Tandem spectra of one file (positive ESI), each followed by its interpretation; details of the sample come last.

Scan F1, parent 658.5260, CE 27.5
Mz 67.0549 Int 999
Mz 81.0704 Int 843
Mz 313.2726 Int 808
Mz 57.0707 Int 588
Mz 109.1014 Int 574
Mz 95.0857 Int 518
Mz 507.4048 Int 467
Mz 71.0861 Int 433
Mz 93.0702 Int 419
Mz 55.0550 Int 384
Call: Ion C37H72NO8+, likely [M+NH4]+ of C37H68O8; structure open. Confidence 0.93.
Annotated peaks: 55.0550 C4H7+; 57.0707 C4H9+; 67.0549 C5H7+; 71.0861 C5H11+; 81.0704 C6H9+; 93.0702 C7H9+; 95.0857 C7H11+; 109.1014 C8H13+

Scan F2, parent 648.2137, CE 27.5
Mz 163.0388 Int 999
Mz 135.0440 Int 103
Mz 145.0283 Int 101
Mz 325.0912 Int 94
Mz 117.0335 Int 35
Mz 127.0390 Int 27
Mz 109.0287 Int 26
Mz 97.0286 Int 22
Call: Ion C27H38NO17+, likely [M+NH4]+ of C27H34O17; structure open. Likely class: Carboxylic acids and derivatives. Confidence 0.99.
Annotated peaks: 135.0440 C8H7O2+; 145.0283 C9H5O2+; 163.0388 C9H7O3+; 325.0912 C15H17O8+
Chance of each structure for C27H34O17 [M+NH4]+: CC(=O)OCC1OC(OC2(COC(C)=O)OC(CO)C(O)C2OC(=O)C=Cc2ccc(O)c(O)c2)C(OC(C)=O)C(O)C1O (0.05); CC(=O)OCC1OC(OC2(CO)OC(CO)C(O)C2OC(=O)C=Cc2ccc(O)c(O)c2)C(O)C(OC(C)=O)C1OC(C)=O (in silico) (0.03); CC(=O)OCC1OC(OC2(CO)OC(CO)C(O)C2OC(=O)C=Cc2ccc(O)c(O)c2)C(OC(C)=O)C(OC(C)=O)C1O (in silico) (0.03); none of these (0.89)

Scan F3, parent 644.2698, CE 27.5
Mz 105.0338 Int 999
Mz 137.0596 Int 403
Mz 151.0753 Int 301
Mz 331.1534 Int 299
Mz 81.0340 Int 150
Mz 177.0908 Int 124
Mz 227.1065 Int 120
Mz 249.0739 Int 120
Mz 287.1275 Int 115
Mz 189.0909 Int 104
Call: Ion C33H42NO12+, likely [M+NH4]+ of C33H38O12; structure open. Likely class: 2-arylbenzofuran flavonoids. Confidence 0.97.
Annotated peaks: 81.0340 C5H5O+; 105.0338 C7H5O+; 137.0596 C8H9O2+; 151.0753 C9H11O2+; 177.0908 C11H13O2+; 189.0909 C12H13O2+; 227.1065 C15H15O2+; 287.1275 C17H19O4+; 331.1534 C19H23O5+

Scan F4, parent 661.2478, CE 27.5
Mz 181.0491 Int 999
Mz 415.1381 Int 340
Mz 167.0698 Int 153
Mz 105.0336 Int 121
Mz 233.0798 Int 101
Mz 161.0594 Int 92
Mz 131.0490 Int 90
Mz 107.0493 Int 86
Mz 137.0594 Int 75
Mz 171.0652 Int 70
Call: Ion C33H41O14+, likely [M+H]+ of C33H40O14; structure open. Confidence 0.92.
Annotated peaks: 105.0336 C7H5O+; 107.0493 C7H7O+; 131.0490 C9H7O+; 137.0594 C8H9O2+; 161.0594 C10H9O2+; 167.0698 C9H11O3+; 171.0652 C8H11O4+; 181.0491 C9H9O4+; 415.1381 C22H23O8+

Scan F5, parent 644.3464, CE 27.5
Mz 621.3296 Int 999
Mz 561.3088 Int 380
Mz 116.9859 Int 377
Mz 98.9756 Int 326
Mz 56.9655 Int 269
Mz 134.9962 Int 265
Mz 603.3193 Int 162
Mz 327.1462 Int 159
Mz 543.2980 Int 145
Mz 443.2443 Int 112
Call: No annotation.

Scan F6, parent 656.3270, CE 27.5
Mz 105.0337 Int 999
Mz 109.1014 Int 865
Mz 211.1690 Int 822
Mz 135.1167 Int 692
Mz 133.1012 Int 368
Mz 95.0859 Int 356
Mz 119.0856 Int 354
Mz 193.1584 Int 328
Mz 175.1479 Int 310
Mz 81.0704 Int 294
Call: Ion C32H50NO13+, likely [M+NH4]+ of C32H46O13; structure open. Likely class: Fatty Acyls. Confidence 0.98.
Annotated peaks: 81.0704 C6H9+; 95.0859 C7H11+; 105.0337 C7H5O+; 109.1014 C8H13+; 119.0856 C9H11+; 133.1012 C10H13+; 135.1167 C10H15+; 175.1479 C13H19+; 193.1584 C13H21O+; 211.1690 C13H23O2+

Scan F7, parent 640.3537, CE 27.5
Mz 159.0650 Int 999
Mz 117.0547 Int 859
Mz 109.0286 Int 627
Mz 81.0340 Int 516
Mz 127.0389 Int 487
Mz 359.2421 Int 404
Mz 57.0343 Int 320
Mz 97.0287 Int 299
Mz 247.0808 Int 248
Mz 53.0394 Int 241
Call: Ion C29H54NO14+, likely [M+NH4]+ of C29H50O14; structure open. Confidence 0.99.
Annotated peaks: 53.0394 C4H5+; 57.0343 C3H5O+; 81.0340 C5H5O+; 97.0287 C5H5O2+; 109.0286 C6H5O2+; 117.0547 C5H9O3+; 127.0389 C6H7O3+; 159.0650 C7H11O4+; 247.0808 C10H15O7+; 359.2421 C19H35O6+

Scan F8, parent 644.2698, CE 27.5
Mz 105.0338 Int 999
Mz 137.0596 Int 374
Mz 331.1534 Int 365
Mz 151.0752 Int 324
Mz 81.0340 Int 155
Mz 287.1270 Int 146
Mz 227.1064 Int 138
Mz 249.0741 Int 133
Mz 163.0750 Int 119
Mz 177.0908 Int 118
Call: Ion C33H42NO12+, likely [M+NH4]+ of C33H38O12; structure open. Confidence 0.97.
Annotated peaks: 81.0340 C5H5O+; 105.0338 C7H5O+; 137.0596 C8H9O2+; 151.0752 C9H11O2+; 163.0750 C10H11O2+; 177.0908 C11H13O2+; 227.1064 C15H15O2+; 287.1270 C17H19O4+; 331.1534 C19H23O5+

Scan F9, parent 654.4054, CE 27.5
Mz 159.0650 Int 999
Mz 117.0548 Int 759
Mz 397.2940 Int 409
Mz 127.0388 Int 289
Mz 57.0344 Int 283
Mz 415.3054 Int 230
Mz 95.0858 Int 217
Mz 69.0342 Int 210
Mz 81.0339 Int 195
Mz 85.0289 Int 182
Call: Ion C31H60NO13+, likely [M+NH4]+ of C31H56O13; structure open. Confidence 1.00.
Annotated peaks: 57.0344 C3H5O+; 69.0342 C4H5O+; 81.0339 C5H5O+; 85.0289 C4H5O2+; 95.0858 C7H11+; 117.0548 C5H9O3+; 127.0388 C6H7O3+; 159.0650 C7H11O4+; 397.2940 C23H41O5+; 415.3054 C23H43O6+

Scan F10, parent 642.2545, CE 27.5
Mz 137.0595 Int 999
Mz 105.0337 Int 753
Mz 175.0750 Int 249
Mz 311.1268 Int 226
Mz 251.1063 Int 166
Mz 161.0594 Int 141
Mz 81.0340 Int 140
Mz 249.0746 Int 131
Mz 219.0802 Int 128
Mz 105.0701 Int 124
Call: Ion C33H40NO12+, likely [M+NH4]+ of C33H36O12; structure open. Likely class: Lignan glycosides. Confidence 0.98.
Annotated peaks: 81.0340 C5H5O+; 105.0337 C7H5O+; 105.0701 C8H9+; 137.0595 C8H9O2+; 161.0594 C10H9O2+; 175.0750 C11H11O2+; 219.0802 C16H11O+; 251.1063 C17H15O2+
Chance of each structure for C33H36O12 [M+NH4]+: COc1cc(C2OCC3C(c4ccc(OC5OC(COC(=O)c6ccccc6)C(O)C(O)C5O)c(OC)c4)OCC23)ccc1O (in silico) (0.18); none of these (0.82)

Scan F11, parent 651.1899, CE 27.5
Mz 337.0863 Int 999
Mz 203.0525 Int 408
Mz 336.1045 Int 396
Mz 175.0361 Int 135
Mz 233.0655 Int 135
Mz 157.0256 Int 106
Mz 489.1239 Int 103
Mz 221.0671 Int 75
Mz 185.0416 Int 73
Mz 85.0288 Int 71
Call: Composition C28H36NaO16+; not identified further. Confidence 0.98.
Annotated peaks: 85.0288 C4H5O2+; 157.0256 C8H6NaO2+; 175.0361 C8H8NaO3+; 185.0416 C6H10NaO5+; 203.0525 C6H12NaO6+; 233.0655 C9H13O7+; 336.1045 C13H20O10+•; 337.0863 C23H13O3+

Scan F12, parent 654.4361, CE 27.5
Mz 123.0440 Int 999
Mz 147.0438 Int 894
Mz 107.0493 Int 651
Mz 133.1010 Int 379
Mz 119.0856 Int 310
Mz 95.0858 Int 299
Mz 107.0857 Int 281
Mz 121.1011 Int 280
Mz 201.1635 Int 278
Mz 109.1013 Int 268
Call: Ion C39H60NO7+, likely [M+NH4]+ of C39H56O7; structure open. Confidence 0.96.
Annotated peaks: 95.0858 C7H11+; 107.0493 C7H7O+; 107.0857 C8H11+; 109.1013 C8H13+; 119.0856 C9H11+; 121.1011 C9H13+; 123.0440 C7H7O2+; 133.1010 C10H13+; 147.0438 C9H7O2+; 201.1635 C15H21+

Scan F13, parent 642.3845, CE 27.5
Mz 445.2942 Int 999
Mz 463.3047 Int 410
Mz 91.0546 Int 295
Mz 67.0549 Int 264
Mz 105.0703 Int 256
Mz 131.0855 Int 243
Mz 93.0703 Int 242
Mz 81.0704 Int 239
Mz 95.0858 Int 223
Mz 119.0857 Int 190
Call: Ion C33H56NO11+, likely [M+NH4]+ of C33H52O11; structure open. Confidence 0.93.
Annotated peaks: 67.0549 C5H7+; 81.0704 C6H9+; 91.0546 C7H7+; 93.0703 C7H9+; 95.0858 C7H11+; 105.0703 C8H9+; 119.0857 C9H11+; 131.0855 C10H11+; 445.2942 C27H41O5+; 463.3047 C27H43O6+

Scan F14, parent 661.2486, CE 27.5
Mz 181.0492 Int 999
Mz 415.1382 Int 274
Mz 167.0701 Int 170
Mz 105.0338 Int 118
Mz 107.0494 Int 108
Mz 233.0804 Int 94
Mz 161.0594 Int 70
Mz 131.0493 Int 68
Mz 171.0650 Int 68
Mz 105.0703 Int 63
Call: Ion C33H41O14+, likely [M+H]+ of C33H40O14; structure open. Likely class: Furanoid lignans. Confidence 0.92.
Annotated peaks: 105.0338 C7H5O+; 105.0703 C8H9+; 107.0494 C7H7O+; 131.0493 C9H7O+; 161.0594 C10H9O2+; 167.0701 C9H11O3+; 171.0650 C8H11O4+; 181.0492 C9H9O4+; 233.0804 C13H13O4+; 415.1382 C22H23O8+

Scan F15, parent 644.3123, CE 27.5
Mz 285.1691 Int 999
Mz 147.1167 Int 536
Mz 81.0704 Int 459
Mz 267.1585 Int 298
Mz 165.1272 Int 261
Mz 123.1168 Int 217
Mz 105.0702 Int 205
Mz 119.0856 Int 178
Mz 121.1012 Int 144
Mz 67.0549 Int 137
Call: Ion C27H50NO16+, likely [M+NH4]+ of C27H46O16; structure open. Confidence 0.98.
Annotated peaks: 67.0549 C5H7+; 81.0704 C6H9+; 105.0702 C8H9+; 119.0856 C9H11+; 121.1012 C9H13+; 123.1168 C9H15+; 147.1167 C11H15+; 165.1272 C11H17O+; 267.1585 C15H23O4+; 285.1691 C15H25O5+

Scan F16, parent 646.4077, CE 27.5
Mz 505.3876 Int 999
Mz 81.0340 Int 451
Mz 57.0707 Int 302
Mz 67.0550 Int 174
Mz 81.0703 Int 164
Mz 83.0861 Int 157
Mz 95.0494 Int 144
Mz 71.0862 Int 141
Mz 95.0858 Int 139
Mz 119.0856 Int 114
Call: Composition C33H61NO9P+; not identified further. Likely class: Glycerophospholipids. Confidence 0.98.
Annotated peaks: 57.0707 C4H9+; 67.0550 C5H7+; 71.0862 C5H11+; 81.0340 C5H5O+; 81.0703 C6H9+; 83.0861 C6H11+; 95.0494 C6H7O+; 95.0858 C7H11+; 119.0856 C9H11+; 505.3876 C31H53O5+

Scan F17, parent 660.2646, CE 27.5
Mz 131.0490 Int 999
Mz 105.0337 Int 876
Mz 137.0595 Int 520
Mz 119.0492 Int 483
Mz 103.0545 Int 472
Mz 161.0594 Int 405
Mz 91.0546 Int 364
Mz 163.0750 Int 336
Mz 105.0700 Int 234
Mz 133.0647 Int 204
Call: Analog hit: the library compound | COc1ccc(C(OC2OC(CO)C(O)C(O)C2O)C(CO)Oc2ccc(C=CCO)cc2OC)cc1O | [M+NH4]+ | delta +104.0262 | +C7H4O. (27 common, 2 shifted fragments) Ion C33H42NO13+, neutral C33H38O13. The formula is firmer than the structure.
Annotated peaks: 91.0546 C7H7+; 103.0545 C8H7+; 105.0337 C7H5O+; 105.0700 C8H9+; 119.0492 C8H7O+; 131.0490 C9H7O+; 133.0647 C9H9O+; 137.0595 C8H9O2+; 161.0594 C10H9O2+; 163.0750 C10H11O2+

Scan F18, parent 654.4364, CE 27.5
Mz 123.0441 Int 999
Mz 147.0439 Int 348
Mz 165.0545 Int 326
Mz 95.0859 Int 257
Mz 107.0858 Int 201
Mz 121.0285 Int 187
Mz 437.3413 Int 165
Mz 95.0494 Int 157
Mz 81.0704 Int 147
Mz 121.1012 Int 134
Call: Ion C39H60NO7+, likely [M+NH4]+ of C39H56O7; structure open. Confidence 0.96.
Annotated peaks: 81.0704 C6H9+; 95.0494 C6H7O+; 95.0859 C7H11+; 107.0858 C8H11+; 121.0285 C7H5O2+; 121.1012 C9H13+; 123.0441 C7H7O2+; 147.0439 C9H7O2+; 165.0545 C9H9O3+; 437.3413 C30H45O2+

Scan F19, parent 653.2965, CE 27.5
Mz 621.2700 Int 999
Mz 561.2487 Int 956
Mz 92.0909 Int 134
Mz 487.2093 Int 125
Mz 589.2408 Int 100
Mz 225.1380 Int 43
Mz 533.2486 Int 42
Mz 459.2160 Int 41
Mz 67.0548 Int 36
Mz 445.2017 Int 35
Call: Ion C37H41N4O7+, likely [M+H]+ of C37H40N4O7; structure open. Likely class: Tetrapyrroles and derivatives. Confidence 0.94.
Annotated peaks: 225.1380 C15H17N2+; 487.2093 C28H29N3O5+•; 561.2487 C34H33N4O4+ loss of C3H8O3; 621.2700 C36H37N4O6+ loss of CH4O
Chance of each structure for C37H40N4O7 [M+H]+: C=Cc1c2[nH]c(c1C)C=C1N=C(C(=C(O)C(=O)OC)C3=NC(=CC4=NC(=C2)C(C)=C4CC)C(C)=C3C(=O)OC)C(CCC(=O)OC)C1C (0.14); C=Cc1c(C)c2cc3nc(c4c5nc(cc6[nH]c(cc1[nH]2)c(C)c6CC)C(C)=C5C(=O)OC4(OC)C(=O)OC)C(CCC(=O)OC)C3C (0.08); none of these (0.78)

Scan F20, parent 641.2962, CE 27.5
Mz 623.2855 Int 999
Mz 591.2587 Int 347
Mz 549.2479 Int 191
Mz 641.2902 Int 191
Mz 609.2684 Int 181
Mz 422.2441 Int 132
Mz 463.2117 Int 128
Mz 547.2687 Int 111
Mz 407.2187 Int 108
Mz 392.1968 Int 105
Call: Ion C36H41N4O7+, likely [M+H]+ of C36H40N4O7; structure open. Confidence 0.94.
Annotated peaks: 392.1968 C23H26N3O3+; 407.2187 C21H31N2O6+; 422.2441 C25H32N3O3+; 547.2687 C33H39O7+ loss of C3H2N4; 549.2479 C30H35N3O7+•; 591.2587 C35H35N4O5+ loss of CH6O2; 623.2855 C36H39N4O6+ loss of H2O; 641.2902 C36H41N4O7+ (precursor)

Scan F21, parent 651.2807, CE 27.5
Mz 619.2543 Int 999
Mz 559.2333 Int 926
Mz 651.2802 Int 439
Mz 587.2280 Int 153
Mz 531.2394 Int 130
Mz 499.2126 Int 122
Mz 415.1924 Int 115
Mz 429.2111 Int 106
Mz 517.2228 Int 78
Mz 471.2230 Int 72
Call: Ion C37H39N4O7+, likely [M+H]+ of C37H38N4O7; structure open. Likely class: Tetrapyrroles and derivatives. Confidence 0.96.
Annotated peaks: 471.2230 C24H31N4O6+; 559.2333 C34H31N4O4+ loss of C3H8O3; 587.2280 C35H31N4O5+ loss of C2H8O2; 619.2543 C36H35N4O6+ loss of CH4O; 651.2802 C37H39N4O7+ (precursor)
Chance of each structure for C37H38N4O7 [M+H]+: Petasiphyll A, C=Cc1c(C)c2cc3nc(c4c5[nH]c(cc6nc(cc1[nH]2)C(C=O)=C6CC)c(C)c5C(=O)C4(OC)C(=O)OC)C(CCC(=O)OC)C3C (0.13); C=Cc1c(C)c2cc3nc(c(C(=O)C(=O)OC)c4nc(cc5[nH]c(cc1[nH]2)c(C)c5CC)C(C)=C4C(=O)OC)C(CCC(=O)OC)=C3C (in silico) (0.05); none of these (0.82)

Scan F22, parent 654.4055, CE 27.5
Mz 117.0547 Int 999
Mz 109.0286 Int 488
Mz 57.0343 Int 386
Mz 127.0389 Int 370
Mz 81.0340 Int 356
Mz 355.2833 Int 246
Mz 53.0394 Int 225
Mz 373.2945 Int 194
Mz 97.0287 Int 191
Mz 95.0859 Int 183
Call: Ion C31H60NO13+, likely [M+NH4]+ of C31H56O13; structure open. Confidence 0.98.
Annotated peaks: 53.0394 C4H5+; 57.0343 C3H5O+; 81.0340 C5H5O+; 95.0859 C7H11+; 97.0287 C5H5O2+; 109.0286 C6H5O2+; 117.0547 C5H9O3+; 127.0389 C6H7O3+; 373.2945 C21H41O5+

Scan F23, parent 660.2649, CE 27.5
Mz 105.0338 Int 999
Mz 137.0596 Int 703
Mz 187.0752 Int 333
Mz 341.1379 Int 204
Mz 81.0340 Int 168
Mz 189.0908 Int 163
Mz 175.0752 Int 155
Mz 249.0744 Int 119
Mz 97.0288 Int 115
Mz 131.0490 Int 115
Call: Ion C33H42NO13+, likely [M+NH4]+ of C33H38O13; structure open. Likely class: Lignan glycosides. Confidence 1.00.
Annotated peaks: 81.0340 C5H5O+; 97.0288 C5H5O2+; 105.0338 C7H5O+; 131.0490 C9H7O+; 137.0596 C8H9O2+; 175.0752 C11H11O2+; 187.0752 C12H11O2+; 189.0908 C12H13O2+; 341.1379 C20H21O5+

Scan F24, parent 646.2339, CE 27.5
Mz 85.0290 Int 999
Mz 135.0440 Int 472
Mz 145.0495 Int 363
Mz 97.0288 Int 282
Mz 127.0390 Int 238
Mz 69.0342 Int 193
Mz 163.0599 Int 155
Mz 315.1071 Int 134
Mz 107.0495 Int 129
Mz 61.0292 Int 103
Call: Ion C28H40NO16+, likely [M+NH4]+ of C28H36O16; structure open. Confidence 0.72.
Annotated peaks: 61.0292 C2H5O2+; 69.0342 C4H5O+; 85.0290 C4H5O2+; 97.0288 C5H5O2+; 107.0495 C7H7O+; 127.0390 C6H7O3+; 135.0440 C8H7O2+; 145.0495 C6H9O4+; 163.0599 C6H11O5+; 315.1071 C14H19O8+

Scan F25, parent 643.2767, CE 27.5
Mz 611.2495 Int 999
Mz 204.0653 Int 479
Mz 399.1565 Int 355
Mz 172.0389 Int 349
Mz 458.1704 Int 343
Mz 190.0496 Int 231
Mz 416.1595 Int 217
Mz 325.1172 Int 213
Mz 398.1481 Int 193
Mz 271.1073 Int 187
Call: C35H38N4O8, [M+H]+: Ep-PxB-6 or an isomer (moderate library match). C=CC1=C(C)C(=Cc2[nH]c(C3c4[nH]c(Cc5[nH]c(C=O)c(C)c5CCO)c(C)c4C(=O)C3C(=O)OC)c(CCC(=O)O)c2C)NC1=O.
Annotated peaks: 172.0389 C10H6NO2+; 190.0496 C10H8NO3+; 204.0653 C11H10NO3+; 271.1073 C15H15N2O3+; 325.1172 C15H19NO7+•; 398.1481 C21H22N2O6+•; 399.1565 C21H23N2O6+; 416.1595 C24H22N3O4+; 458.1704 C26H24N3O5+; 611.2495 C34H35N4O7+ loss of CH4O

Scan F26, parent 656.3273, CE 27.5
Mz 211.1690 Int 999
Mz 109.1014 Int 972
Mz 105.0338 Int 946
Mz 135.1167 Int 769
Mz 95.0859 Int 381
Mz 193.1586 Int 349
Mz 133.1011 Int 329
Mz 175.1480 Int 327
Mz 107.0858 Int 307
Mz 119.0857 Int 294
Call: Ion C32H50NO13+, likely [M+NH4]+ of C32H46O13; structure open. Likely class: Fatty Acyls. Confidence 0.98.
Annotated peaks: 95.0859 C7H11+; 105.0338 C7H5O+; 107.0858 C8H11+; 109.1014 C8H13+; 119.0857 C9H11+; 133.1011 C10H13+; 135.1167 C10H15+; 175.1480 C13H19+; 193.1586 C13H21O+; 211.1690 C13H23O2+

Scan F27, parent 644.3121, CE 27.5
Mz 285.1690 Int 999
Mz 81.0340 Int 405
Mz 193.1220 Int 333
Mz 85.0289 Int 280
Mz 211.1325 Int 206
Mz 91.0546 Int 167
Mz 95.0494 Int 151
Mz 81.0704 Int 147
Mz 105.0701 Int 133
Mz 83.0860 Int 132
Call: Ion C27H50NO16+, likely [M+NH4]+ of C27H46O16; structure open. Confidence 0.98.
Annotated peaks: 81.0340 C5H5O+; 81.0704 C6H9+; 83.0860 C6H11+; 85.0289 C4H5O2+; 91.0546 C7H7+; 95.0494 C6H7O+; 105.0701 C8H9+; 193.1220 C12H17O2+; 211.1325 C12H19O3+; 285.1690 C15H25O5+

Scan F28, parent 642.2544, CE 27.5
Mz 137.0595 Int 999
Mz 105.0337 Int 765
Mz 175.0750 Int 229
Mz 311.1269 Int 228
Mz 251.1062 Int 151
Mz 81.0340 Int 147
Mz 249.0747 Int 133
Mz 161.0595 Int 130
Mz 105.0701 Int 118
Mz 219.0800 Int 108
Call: Ion C33H40NO12+, likely [M+NH4]+ of C33H36O12; structure open. Likely class: Lignan glycosides. Confidence 0.98.
Annotated peaks: 81.0340 C5H5O+; 105.0337 C7H5O+; 105.0701 C8H9+; 137.0595 C8H9O2+; 161.0595 C10H9O2+; 175.0750 C11H11O2+; 219.0800 C16H11O+; 251.1062 C17H15O2+
Chance of each structure for C33H36O12 [M+NH4]+: COc1cc(C2OCC3C(c4ccc(OC5OC(COC(=O)c6ccccc6)C(O)C(O)C5O)c(OC)c4)OCC23)ccc1O (in silico) (0.18); none of these (0.82)

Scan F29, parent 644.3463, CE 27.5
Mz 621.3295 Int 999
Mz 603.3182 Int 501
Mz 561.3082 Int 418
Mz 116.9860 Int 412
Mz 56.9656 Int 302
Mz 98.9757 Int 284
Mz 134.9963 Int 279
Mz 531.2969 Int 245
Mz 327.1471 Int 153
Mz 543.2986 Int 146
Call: Not annotated.

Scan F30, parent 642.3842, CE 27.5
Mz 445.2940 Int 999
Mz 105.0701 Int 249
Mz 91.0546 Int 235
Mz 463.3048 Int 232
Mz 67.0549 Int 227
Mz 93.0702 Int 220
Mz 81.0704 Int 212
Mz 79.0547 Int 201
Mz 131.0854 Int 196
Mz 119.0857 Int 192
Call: Ion C33H56NO11+, likely [M+NH4]+ of C33H52O11; structure open. Confidence 0.93.
Annotated peaks: 67.0549 C5H7+; 79.0547 C6H7+; 81.0704 C6H9+; 91.0546 C7H7+; 93.0702 C7H9+; 105.0701 C8H9+; 119.0857 C9H11+; 131.0854 C10H11+; 445.2940 C27H41O5+; 463.3048 C27H43O6+

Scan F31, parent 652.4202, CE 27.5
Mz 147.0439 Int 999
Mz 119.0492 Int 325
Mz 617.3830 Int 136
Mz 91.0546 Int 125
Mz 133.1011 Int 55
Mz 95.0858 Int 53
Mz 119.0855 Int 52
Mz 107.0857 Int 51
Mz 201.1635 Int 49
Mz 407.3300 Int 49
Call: Ion C39H58NO7+, likely [M+NH4]+ of C39H54O7; structure open. Likely class: Prenol lipids. Confidence 1.00.
Annotated peaks: 91.0546 C7H7+; 95.0858 C7H11+; 107.0857 C8H11+; 119.0492 C8H7O+; 119.0855 C9H11+; 133.1011 C10H13+; 147.0439 C9H7O2+; 201.1635 C15H21+; 407.3300 C29H43O+; 617.3830 C39H53O6+ loss of H2O + NH3

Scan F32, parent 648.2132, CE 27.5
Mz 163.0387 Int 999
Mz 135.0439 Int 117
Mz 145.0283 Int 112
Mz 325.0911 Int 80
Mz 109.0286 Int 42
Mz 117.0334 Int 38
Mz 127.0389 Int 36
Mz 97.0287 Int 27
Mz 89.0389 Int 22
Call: Ion C27H38NO17+, likely [M+NH4]+ of C27H34O17; structure open. Likely class: Carboxylic acids and derivatives. Confidence 0.99.
Annotated peaks: 109.0286 C6H5O2+; 135.0439 C8H7O2+; 145.0283 C9H5O2+; 163.0387 C9H7O3+; 325.0911 C15H17O8+
Chance of each structure for C27H34O17 [M+NH4]+: CC(=O)OCC1OC(OC2(COC(C)=O)OC(CO)C(O)C2OC(=O)C=Cc2ccc(O)c(O)c2)C(OC(C)=O)C(O)C1O (0.05); CC(=O)OCC1OC(OC2(CO)OC(CO)C(O)C2OC(=O)C=Cc2ccc(O)c(O)c2)C(O)C(OC(C)=O)C1OC(C)=O (in silico) (0.03); CC(=O)OCC1OC(OC2(CO)OC(CO)C(O)C2OC(=O)C=Cc2ccc(O)c(O)c2)C(OC(C)=O)C(OC(C)=O)C1O (in silico) (0.03); none of these (0.89)

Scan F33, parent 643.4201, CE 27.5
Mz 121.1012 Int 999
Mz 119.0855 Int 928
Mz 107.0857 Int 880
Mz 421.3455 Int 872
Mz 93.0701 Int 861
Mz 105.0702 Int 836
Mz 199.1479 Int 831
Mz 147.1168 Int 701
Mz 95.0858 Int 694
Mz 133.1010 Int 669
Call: Composition C38H59O8+; not identified further. Confidence 0.92.
Annotated peaks: 93.0701 C7H9+; 95.0858 C7H11+; 105.0702 C8H9+; 107.0857 C8H11+; 119.0855 C9H11+; 121.1012 C9H13+; 133.1010 C10H13+; 147.1168 C11H15+; 199.1479 C15H19+; 421.3455 C30H45O+

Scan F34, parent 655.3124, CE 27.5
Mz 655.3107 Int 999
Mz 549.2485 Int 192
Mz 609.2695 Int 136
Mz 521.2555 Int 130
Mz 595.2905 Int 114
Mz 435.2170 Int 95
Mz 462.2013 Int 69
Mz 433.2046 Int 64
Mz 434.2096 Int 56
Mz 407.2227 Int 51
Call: Ion C37H43N4O7+, likely [M+H]+ of C37H42N4O7; structure open. Likely class: Tetrapyrroles and derivatives. Confidence 0.93.
Annotated peaks: 433.2046 C30H27NO2+•; 462.2013 C26H28N3O5+; 549.2485 C33H33N4O4+; 595.2905 C35H39N4O5+ loss of C2H4O2; 609.2695 C35H37N4O6+ loss of C2H6O; 655.3107 C37H43N4O7+ (precursor)

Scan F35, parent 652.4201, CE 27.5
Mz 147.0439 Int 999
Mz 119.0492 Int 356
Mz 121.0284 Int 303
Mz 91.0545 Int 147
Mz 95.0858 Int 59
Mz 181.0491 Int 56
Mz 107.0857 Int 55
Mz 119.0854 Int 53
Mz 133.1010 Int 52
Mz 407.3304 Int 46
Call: Ion C39H58NO7+, likely [M+NH4]+ of C39H54O7; structure open. Likely class: Prenol lipids. Confidence 0.98.
Annotated peaks: 91.0545 C7H7+; 95.0858 C7H11+; 107.0857 C8H11+; 119.0492 C8H7O+; 119.0854 C9H11+; 121.0284 C7H5O2+; 133.1010 C10H13+; 147.0439 C9H7O2+; 181.0491 C9H9O4+; 407.3304 C29H43O+

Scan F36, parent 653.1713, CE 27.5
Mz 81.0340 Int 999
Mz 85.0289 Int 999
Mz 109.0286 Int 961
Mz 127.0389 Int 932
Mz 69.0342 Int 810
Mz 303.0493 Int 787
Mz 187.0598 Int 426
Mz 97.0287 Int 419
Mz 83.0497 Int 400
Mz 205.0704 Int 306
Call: Composition C29H33O17+; not identified further. Likely class: Flavonoids. Confidence 0.99.
Annotated peaks: 69.0342 C4H5O+; 81.0340 C5H5O+; 83.0497 C5H7O+; 85.0289 C4H5O2+; 97.0287 C5H5O2+; 109.0286 C6H5O2+; 127.0389 C6H7O3+; 187.0598 C8H11O5+; 205.0704 C8H13O6+; 303.0493 C15H11O7+

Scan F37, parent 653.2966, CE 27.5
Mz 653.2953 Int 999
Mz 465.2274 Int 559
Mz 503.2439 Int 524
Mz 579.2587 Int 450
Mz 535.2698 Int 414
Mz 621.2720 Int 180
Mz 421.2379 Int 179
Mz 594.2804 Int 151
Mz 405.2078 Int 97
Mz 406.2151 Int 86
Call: Ion C37H41N4O7+, likely [M+H]+ of C37H40N4O7; structure open. Likely class: Tetrapyrroles and derivatives. Confidence 0.93.
Annotated peaks: 579.2587 C34H35N4O5+ loss of C3H6O2; 621.2720 C36H37N4O6+ loss of CH4O; 653.2953 C37H41N4O7+ (precursor)
Chance of each structure for C37H40N4O7 [M+H]+: C=Cc1c(C)c2cc3nc(c4c5nc(cc6[nH]c(cc1[nH]2)c(C)c6CC)C(C)=C5C(=O)OC4(OC)C(=O)OC)C(CCC(=O)OC)C3C (0.30); C=Cc1c2[nH]c(c1C)C=C1N=C(C(=C(O)C(=O)OC)C3=NC(=CC4=NC(=C2)C(C)=C4CC)C(C)=C3C(=O)OC)C(CCC(=O)OC)C1C (0.24); CCC1=C(C=O)c2cc3[nH]c(cc4nc(c5c6[nH]c(cc1n2)c(C)c6C(=O)C5(OC)C(=O)OC)C(CCC(=O)OC)C4C)c(C)c3CC (in silico) (0.03); none of these (0.43)

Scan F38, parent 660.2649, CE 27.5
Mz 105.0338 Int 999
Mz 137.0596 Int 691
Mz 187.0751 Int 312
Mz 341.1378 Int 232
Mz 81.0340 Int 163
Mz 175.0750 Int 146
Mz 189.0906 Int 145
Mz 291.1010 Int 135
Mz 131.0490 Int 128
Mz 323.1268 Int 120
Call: Ion C33H42NO13+, likely [M+NH4]+ of C33H38O13; structure open. Likely class: Lignan glycosides. Confidence 1.00.
Annotated peaks: 81.0340 C5H5O+; 105.0338 C7H5O+; 131.0490 C9H7O+; 137.0596 C8H9O2+; 175.0750 C11H11O2+; 187.0751 C12H11O2+; 189.0906 C12H13O2+; 291.1010 C19H15O3+; 341.1378 C20H21O5+

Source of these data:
Species named by the depositors: Prunus persica
MS platform: Q Exactive
Project: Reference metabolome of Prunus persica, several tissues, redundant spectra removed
